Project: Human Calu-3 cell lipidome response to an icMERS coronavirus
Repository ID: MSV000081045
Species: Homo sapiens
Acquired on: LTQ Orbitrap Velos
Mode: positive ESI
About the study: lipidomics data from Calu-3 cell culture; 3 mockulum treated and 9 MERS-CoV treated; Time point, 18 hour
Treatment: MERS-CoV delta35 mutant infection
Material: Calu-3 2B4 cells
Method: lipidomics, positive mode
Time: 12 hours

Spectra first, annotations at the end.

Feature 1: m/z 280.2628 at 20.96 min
95.085	0.05 = C7H11+
97.101	0.03 = C7H13+
100.075	0.01
109.101	0.06 = C8H13+
111.117	0.01
114.091	0.03 = C6H12NO+
121.101	0.03 = C9H13+
123.117	0.05 = C9H15+
128.107	0.04 = C7H14NO+
133.101	0.02
135.117	0.04 = C10H15+
137.132	0.04 = C10H17+
139.112	0.02
142.123	0.04 = C8H16NO+
147.117	0.03 = C11H15+
149.132	0.05 = C11H17+
151.148	0.03 = C11H19+
153.128	0.02
156.138	0.04 = C9H18NO+
161.133	0.03
163.148	0.04 = C12H19+
165.164	0.05 = C12H21+
167.143	0.02
170.154	0.04 = C10H20NO+
175.148	0.03
179.143	0.01
179.179	0.04 = C13H23+
181.159	0.02
184.170	0.04 = C11H22NO+ loss of C7H12
189.164	0.02
198.185	0.03 = C12H24NO+ loss of C6H10
221.227	0.02
224.201	0.01
245.227	0.33 = C18H29+ loss of H2O + NH3
263.237	0.60 = C18H31O+ loss of NH3
280.263	1.00 = C18H34NO+ precursor
Feature 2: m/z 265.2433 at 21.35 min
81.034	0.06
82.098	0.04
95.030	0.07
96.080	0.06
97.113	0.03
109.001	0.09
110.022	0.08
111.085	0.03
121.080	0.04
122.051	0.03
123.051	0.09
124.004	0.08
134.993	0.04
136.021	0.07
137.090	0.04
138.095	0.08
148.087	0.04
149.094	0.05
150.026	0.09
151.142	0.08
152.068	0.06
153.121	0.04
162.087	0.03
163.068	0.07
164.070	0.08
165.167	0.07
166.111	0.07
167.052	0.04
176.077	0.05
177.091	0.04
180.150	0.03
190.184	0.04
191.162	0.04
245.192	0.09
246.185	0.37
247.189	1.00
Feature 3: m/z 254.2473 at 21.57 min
93.069	0.01
95.085	0.07 = C7H11+
97.064	0.03 = C6H9O+
97.101	0.10 = C7H13+
100.075	0.05 = C5H10NO+
107.085	0.03 = C8H11+
109.101	0.06 = C8H13+
111.080	0.04 = C7H11O+
111.117	0.05 = C8H15+
114.091	0.10 = C6H12NO+
121.101	0.06 = C9H13+
123.117	0.05 = C9H15+
125.096	0.04 = C8H13O+
125.132	0.02 = C9H17+
128.107	0.08 = C7H14NO+
135.117	0.11 = C10H15+
137.132	0.04 = C10H17+
139.112	0.04 = C9H15O+
139.148	0.01
142.122	0.06 = C8H16NO+
149.132	0.09
151.148	0.01
153.127	0.03 = C10H17O+
156.138	0.05 = C9H18NO+ loss of C7H14
163.148	0.07
167.143	0.02 = C11H19O+ loss of C5H13N
170.154	0.03 = C10H20NO+ loss of C6H12
177.164	0.02 = C13H21+ loss of C3H11NO
181.159	0.02 = C12H21O+ loss of C4H11N
184.169	0.03 = C11H22NO+ loss of C5H10
198.185	0.03 = C12H24NO+ loss of C4H8
212.201	0.01
212.237	0.01
219.211	0.35 = C16H27+ loss of H2O + NH3
237.221	0.30 = C16H29O+ loss of NH3
254.247	1.00 = C16H32NO+ precursor
Feature 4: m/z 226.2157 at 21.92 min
93.069	0.01
95.085	0.04 = C7H11+
97.064	0.02 = C6H9O+
97.101	0.04 = C7H13+
100.075	0.03 = C5H10NO+
107.085	0.01 = C8H11+
109.101	0.04 = C8H13+
111.080	0.02 = C7H11O+
111.117	0.05 = C8H15+
114.091	0.05 = C6H12NO+
121.101	0.04 = C9H13+
123.117	0.02 = C9H15+
125.096	0.03 = C8H13O+
125.132	0.01
128.107	0.04 = C7H14NO+ loss of C7H14
135.117	0.06
137.132	0.01
139.112	0.02 = C9H15O+ loss of C5H13N
142.122	0.03 = C8H16NO+ loss of C6H12
149.132	0.03 = C11H17+ loss of C3H11NO
151.148	0.01
153.127	0.01 = C10H17O+ loss of C4H11N
156.138	0.03 = C9H18NO+ loss of C5H10
163.148	0.01
167.154	0.03
167.179	0.01
170.154	0.02 = C10H20NO+ loss of C4H8
184.207	0.01
191.179	0.28 = C14H23+ loss of H2O + NH3
209.190	0.25 = C14H25O+ loss of NH3
226.216	1.00 = C14H28NO+ precursor
Feature 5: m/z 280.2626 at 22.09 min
95.085	0.14 = C7H11+
97.101	0.07 = C7H13+
100.075	0.04 = C5H10NO+
109.101	0.13 = C8H13+
111.116	0.04
114.091	0.08 = C6H12NO+
121.101	0.07 = C9H13+
123.117	0.11 = C9H15+
125.096	0.03
128.107	0.08 = C7H14NO+
133.101	0.06 = C10H13+
135.117	0.08 = C10H15+
137.132	0.08 = C10H17+
139.112	0.04 = C9H15O+
142.122	0.07 = C8H16NO+
147.117	0.07 = C11H15+
149.132	0.10 = C11H17+
151.148	0.07 = C11H19+
153.127	0.03
156.138	0.07 = C9H18NO+
161.132	0.08
163.148	0.08 = C12H19+
165.127	0.03
165.163	0.10 = C12H21+
167.143	0.03
170.154	0.06 = C10H20NO+
175.148	0.06
179.179	0.08 = C13H23+
184.169	0.06 = C11H22NO+ loss of C7H12
189.164	0.06
198.185	0.05 = C12H24NO+ loss of C6H10
219.210	0.03
221.226	0.04 = C16H29+ loss of C2H5NO
245.226	0.62 = C18H29+ loss of H2O + NH3
263.237	0.89 = C18H31O+ loss of NH3
280.263	1.00 = C18H34NO+ precursor
Feature 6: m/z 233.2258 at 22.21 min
93.069	0.04 = C7H9+
95.085	0.06 = C7H11+
97.101	0.01 = C7H13+
107.085	0.06 = C8H11+
109.101	0.04 = C8H13+
111.117	0.01
121.101	0.14 = C9H13+
123.117	0.03 = C9H15+
135.117	0.23 = C10H15+ loss of C7H14
137.132	0.03 = C10H17+ loss of C7H12
149.132	0.19 = C11H17+ loss of C6H12
151.148	0.04 = C11H19+ loss of C6H10
163.148	0.12 = C12H19+ loss of C5H10
165.164	0.01 = C12H21+ loss of C5H8
177.164	0.09 = C13H21+ loss of C4H8
191.179	0.03 = C14H23+ loss of C3H6
205.195	0.01
233.226	1.00 = C17H29+ precursor
Feature 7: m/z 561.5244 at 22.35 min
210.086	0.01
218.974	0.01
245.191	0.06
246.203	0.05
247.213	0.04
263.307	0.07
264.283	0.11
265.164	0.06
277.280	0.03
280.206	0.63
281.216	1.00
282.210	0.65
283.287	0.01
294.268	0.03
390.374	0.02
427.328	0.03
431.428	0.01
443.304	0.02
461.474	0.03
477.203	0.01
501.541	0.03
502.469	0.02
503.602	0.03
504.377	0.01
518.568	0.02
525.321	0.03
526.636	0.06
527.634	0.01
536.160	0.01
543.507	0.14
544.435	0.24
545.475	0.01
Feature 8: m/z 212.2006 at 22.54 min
93.069	0.01
95.085	0.03 = C7H11+
97.064	0.02
97.101	0.06 = C7H13+
100.075	0.03 = C5H10NO+
107.085	0.02 = C8H11+
109.101	0.02 = C8H13+
111.080	0.02
111.117	0.03 = C8H15+
114.091	0.06 = C6H12NO+ loss of C7H14
119.060	0.01
121.101	0.05
123.116	0.01 = C9H15+ loss of C4H11NO
125.096	0.03 = C8H13O+ loss of C5H13N
128.107	0.04 = C7H14NO+ loss of C6H12
135.116	0.03 = C10H15+ loss of C3H11NO
137.132	0.01 = C10H17+ loss of C3H9NO
139.111	0.03 = C9H15O+ loss of C4H11N
142.123	0.03 = C8H16NO+ loss of C5H10
149.132	0.01 = C11H17+ loss of C2H9NO
153.128	0.01 = C10H17O+ loss of C3H9N
153.138	0.01
153.164	0.01
156.138	0.03 = C9H18NO+ loss of C4H8
170.154	0.01 = C10H20NO+ loss of C3H6
170.190	0.01
177.164	0.29 = C13H21+ loss of H2O + NH3
194.190	0.01 = C13H24N+ loss of H2O
195.174	0.25 = C13H23O+ loss of NH3
212.201	1.00 = C13H26NO+ precursor
Feature 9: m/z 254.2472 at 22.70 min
93.069	0.01
95.085	0.05 = C7H11+
97.064	0.02 = C6H9O+
97.101	0.09 = C7H13+
100.075	0.05 = C5H10NO+
107.085	0.02 = C8H11+
109.101	0.05 = C8H13+
111.080	0.04 = C7H11O+
111.117	0.04 = C8H15+
114.091	0.08 = C6H12NO+
121.101	0.05 = C9H13+
123.117	0.05 = C9H15+
125.096	0.04 = C8H13O+
125.132	0.02 = C9H17+
128.107	0.07 = C7H14NO+
135.117	0.09 = C10H15+
137.132	0.04 = C10H17+
139.112	0.04 = C9H15O+
142.122	0.05 = C8H16NO+
149.132	0.08
151.148	0.01
153.127	0.03 = C10H17O+
156.138	0.03 = C9H18NO+ loss of C7H14
163.148	0.06
167.143	0.02 = C11H19O+ loss of C5H13N
170.154	0.03 = C10H20NO+ loss of C6H12
177.164	0.02 = C13H21+ loss of C3H11NO
181.159	0.02 = C12H21O+ loss of C4H11N
184.169	0.03 = C11H22NO+ loss of C5H10
195.210	0.01
198.185	0.03 = C12H24NO+ loss of C4H8
212.201	0.01
212.237	0.01
219.211	0.30 = C16H27+ loss of H2O + NH3
237.221	0.24 = C16H29O+ loss of NH3
254.247	1.00 = C16H32NO+ precursor
Feature 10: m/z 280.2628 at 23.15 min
95.085	0.12 = C7H11+
97.101	0.05 = C7H13+
100.075	0.03 = C5H10NO+
107.085	0.03 = C8H11+
109.101	0.11 = C8H13+
111.117	0.02
114.091	0.06 = C6H12NO+
119.085	0.05 = C9H11+
121.101	0.07 = C9H13+
123.117	0.09 = C9H15+
128.107	0.05 = C7H14NO+
133.101	0.09 = C10H13+
135.117	0.07 = C10H15+
137.096	0.03 = C9H13O+
137.132	0.05 = C10H17+
142.123	0.03 = C8H16NO+
147.117	0.08 = C11H15+
149.132	0.07 = C11H17+
151.112	0.03
151.148	0.06 = C11H19+
156.138	0.03
161.132	0.08
163.148	0.08 = C12H19+
165.164	0.08 = C12H21+
170.154	0.03
175.148	0.06
179.179	0.10 = C13H23+
181.159	0.02
184.170	0.04 = C11H22NO+ loss of C7H12
189.164	0.04
198.185	0.03
219.211	0.04 = C16H27+ loss of C2H7NO
221.226	0.06 = C16H29+ loss of C2H5NO
245.226	0.69 = C18H29+ loss of H2O + NH3
263.237	0.81 = C18H31O+ loss of NH3
280.263	1.00 = C18H34NO+ precursor
Feature 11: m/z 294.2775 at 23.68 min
95.085	0.05 = C7H11+
97.101	0.03 = C7H13+
100.076	0.02
109.101	0.05 = C8H13+
111.117	0.02
114.091	0.03 = C6H12NO+
121.101	0.03 = C9H13+
123.117	0.04 = C9H15+
128.107	0.03 = C7H14NO+
133.101	0.02 = C10H13+
135.117	0.03 = C10H15+
137.132	0.03 = C10H17+
139.112	0.02
142.123	0.03 = C8H16NO+
147.117	0.03 = C11H15+
149.132	0.04 = C11H17+
151.148	0.03 = C11H19+
156.138	0.03 = C9H18NO+
161.132	0.03 = C12H17+
163.148	0.03 = C12H19+
165.164	0.03 = C12H21+
170.154	0.03 = C10H20NO+
175.148	0.03
177.164	0.03 = C13H21+
179.179	0.04 = C13H23+
184.169	0.03 = C11H22NO+
189.164	0.02
193.195	0.03 = C14H25+
198.185	0.04 = C12H24NO+ loss of C7H12
210.185	0.02
212.201	0.03 = C13H26NO+ loss of C6H10
235.242	0.02
259.242	0.31 = C19H31+ loss of H2O + NH3
277.217	0.06
277.252	0.53 = C19H33O+ loss of NH3
294.279	1.00 = C19H36NO+ precursor
Feature 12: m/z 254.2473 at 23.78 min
93.070	0.01
95.085	0.03 = C7H11+
97.064	0.01 = C6H9O+
97.101	0.05 = C7H13+
100.075	0.03 = C5H10NO+
107.085	0.01 = C8H11+
109.101	0.03 = C8H13+
111.080	0.02 = C7H11O+
111.117	0.02 = C8H15+
114.091	0.05 = C6H12NO+
121.101	0.03 = C9H13+
123.117	0.03 = C9H15+
125.096	0.02 = C8H13O+
125.132	0.01 = C9H17+
127.111	0.01
128.107	0.04 = C7H14NO+
135.117	0.05 = C10H15+
137.132	0.02 = C10H17+
139.112	0.02 = C9H15O+
142.122	0.03 = C8H16NO+
149.132	0.05
151.148	0.01
153.127	0.02 = C10H17O+
156.138	0.03 = C9H18NO+ loss of C7H14
163.148	0.04
167.143	0.01 = C11H19O+ loss of C5H13N
170.154	0.02 = C10H20NO+ loss of C6H12
177.164	0.01 = C13H21+ loss of C3H11NO
181.159	0.01
184.169	0.02 = C11H22NO+ loss of C5H10
195.174	0.01
198.185	0.02 = C12H24NO+ loss of C4H8
212.200	0.01
219.211	0.24 = C16H27+ loss of H2O + NH3
237.221	0.23 = C16H29O+ loss of NH3
254.247	1.00 = C16H32NO+ precursor
Feature 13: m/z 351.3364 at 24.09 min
95.085	0.42 = C7H11+
97.100	0.32 = C7H13+
109.101	0.48 = C8H13+
117.072	0.23
123.116	0.40 = C9H15+
128.953	0.46
132.111	0.17
198.962	0.19
241.076	0.21
263.246	0.22
333.327	1.00 = C22H41N2+ loss of H2O
Feature 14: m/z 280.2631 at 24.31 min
95.085	0.06 = C7H11+
97.101	0.02 = C7H13+
100.075	0.02
109.101	0.06 = C8H13+
114.091	0.03 = C6H12NO+
119.085	0.02
121.101	0.03 = C9H13+
123.117	0.04 = C9H15+
128.107	0.04 = C7H14NO+
133.101	0.03 = C10H13+
135.117	0.04 = C10H15+
137.096	0.01
137.132	0.03 = C10H17+
142.123	0.03 = C8H16NO+
147.117	0.03 = C11H15+
149.132	0.04 = C11H17+
151.112	0.02
151.148	0.03 = C11H19+
156.138	0.03 = C9H18NO+
161.132	0.04
163.148	0.04 = C12H19+
165.127	0.02
165.164	0.04 = C12H21+
167.143	0.01
170.154	0.03 = C10H20NO+
175.148	0.03
177.164	0.01
179.179	0.05 = C13H23+
184.169	0.03 = C11H22NO+ loss of C7H12
189.164	0.03
198.185	0.03 = C12H24NO+ loss of C6H10
219.210	0.02
221.226	0.02 = C16H29+ loss of C2H5NO
245.226	0.37 = C18H29+ loss of H2O + NH3
263.237	0.56 = C18H31O+ loss of NH3
280.263	1.00 = C18H34NO+ precursor
Feature 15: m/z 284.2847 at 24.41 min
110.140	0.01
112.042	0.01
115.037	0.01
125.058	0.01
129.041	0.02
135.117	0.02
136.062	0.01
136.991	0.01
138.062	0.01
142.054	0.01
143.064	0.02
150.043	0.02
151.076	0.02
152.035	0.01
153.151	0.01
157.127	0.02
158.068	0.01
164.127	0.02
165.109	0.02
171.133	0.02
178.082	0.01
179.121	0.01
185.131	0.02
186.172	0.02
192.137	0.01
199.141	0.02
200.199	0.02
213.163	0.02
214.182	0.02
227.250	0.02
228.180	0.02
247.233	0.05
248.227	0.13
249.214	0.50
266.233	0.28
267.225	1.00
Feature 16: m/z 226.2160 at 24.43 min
93.069	0.01
95.085	0.04 = C7H11+
97.064	0.02 = C6H9O+
97.101	0.05 = C7H13+
99.080	0.01
100.075	0.04 = C5H10NO+
107.085	0.02 = C8H11+
109.101	0.05 = C8H13+
111.080	0.03 = C7H11O+
111.117	0.05 = C8H15+
113.096	0.01
114.091	0.07 = C6H12NO+
121.101	0.05 = C9H13+
123.117	0.02 = C9H15+
125.096	0.03 = C8H13O+
125.132	0.02 = C9H17+
128.107	0.05 = C7H14NO+ loss of C7H14
135.117	0.07
137.132	0.01 = C10H17+ loss of C4H11NO
139.112	0.04 = C9H15O+ loss of C5H13N
142.122	0.04 = C8H16NO+ loss of C6H12
149.132	0.04 = C11H17+ loss of C3H11NO
151.148	0.01
153.127	0.02 = C10H17O+ loss of C4H11N
156.138	0.03 = C9H18NO+ loss of C5H10
163.148	0.01
167.153	0.02
167.179	0.01
170.154	0.03 = C10H20NO+ loss of C4H8
184.169	0.01
184.205	0.01
191.179	0.32 = C14H23+ loss of H2O + NH3
208.205	0.01
209.190	0.26 = C14H25O+ loss of NH3
226.216	1.00 = C14H28NO+ precursor
Feature 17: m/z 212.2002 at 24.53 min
95.085	0.03 = C7H11+
97.065	0.01
97.101	0.04 = C7H13+
100.075	0.02 = C5H10NO+
107.085	0.01 = C8H11+
109.101	0.02 = C8H13+
111.080	0.02
111.117	0.02 = C8H15+
114.091	0.04 = C6H12NO+ loss of C7H14
121.101	0.03
123.117	0.01 = C9H15+ loss of C4H11NO
125.096	0.02 = C8H13O+ loss of C5H13N
128.107	0.04 = C7H14NO+ loss of C6H12
135.117	0.02 = C10H15+ loss of C3H11NO
137.132	0.01 = C10H17+ loss of C3H9NO
139.112	0.02 = C9H15O+ loss of C4H11N
142.123	0.03 = C8H16NO+ loss of C5H10
149.132	0.01 = C11H17+ loss of C2H9NO
153.128	0.01 = C10H17O+ loss of C3H9N
153.164	0.01
156.138	0.02 = C9H18NO+ loss of C4H8
170.154	0.01 = C10H20NO+ loss of C3H6
170.190	0.01
177.164	0.24 = C13H21+ loss of H2O + NH3
194.190	0.01 = C13H24N+ loss of H2O
195.174	0.22 = C13H23O+ loss of NH3
212.201	1.00 = C13H26NO+ precursor
Feature 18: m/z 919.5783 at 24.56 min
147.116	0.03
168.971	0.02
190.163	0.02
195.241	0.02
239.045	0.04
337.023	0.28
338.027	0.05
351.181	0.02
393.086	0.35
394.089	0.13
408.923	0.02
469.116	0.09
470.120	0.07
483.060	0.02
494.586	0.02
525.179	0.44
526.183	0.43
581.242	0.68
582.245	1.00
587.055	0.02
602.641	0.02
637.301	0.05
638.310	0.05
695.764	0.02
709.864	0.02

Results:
1 (280.2628): Ion formula C18H34NO+; adduct and structure open. Class: Fatty Acyls.
2 (265.2433): Not annotated.
3 (254.2473): Likely formula C16H31NO ([M+H]+, ion C16H32NO+). Class: Fatty Acyls.
4 (226.2157): Ion formula C14H28NO+; adduct and structure open. Class: Fatty Acyls. (p = 0.92)
5 (280.2626): Ion formula C18H34NO+; adduct and structure open. (p = 1.00)
6 (233.2258): Ion formula C17H29+; adduct and structure open.
7 (561.5244): No annotation.
8 (212.2006): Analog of delta-Tridecalactone (CCCCCCCCC1CCCC(=O)O1); mass difference -0.9840, +HN -O. So [M+H]+ of C13H25NO. Likely change: O replaced by NH (such as acid to amide). The formula is firmer than the structure.
9 (254.2472): Likely formula C16H31NO ([M+H]+, ion C16H32NO+). Class: Fatty Acyls.
10 (280.2628): Ion formula C18H34NO+; adduct and structure open. Class: Fatty Acyls.
11 (294.2775): Ion formula C19H36NO+; adduct and structure open.
12 (254.2473): Likely formula C16H31NO ([M+H]+, ion C16H32NO+). Class: Fatty Acyls.
13 (351.3364): Ion formula C22H43N2O+; adduct and structure open.
14 (280.2631): Ion formula C18H34NO+; adduct and structure open. Class: Fatty Acyls. (p = 1.00)
15 (284.2847): No confident match or formula.
16 (226.2160): Ion formula C14H28NO+; adduct and structure open. Class: Fatty Acyls. (p = 0.92)
17 (212.2002): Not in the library, but it fragments like delta-Tridecalactone (CCCCCCCCC1CCCC(=O)O1) offset by -0.9840 = +HN -O. Likely C13H25NO, observed as [M+H]+. Likely change: O replaced by NH (such as acid to amide). The formula is firmer than the structure.
18 (919.5783): Not annotated.
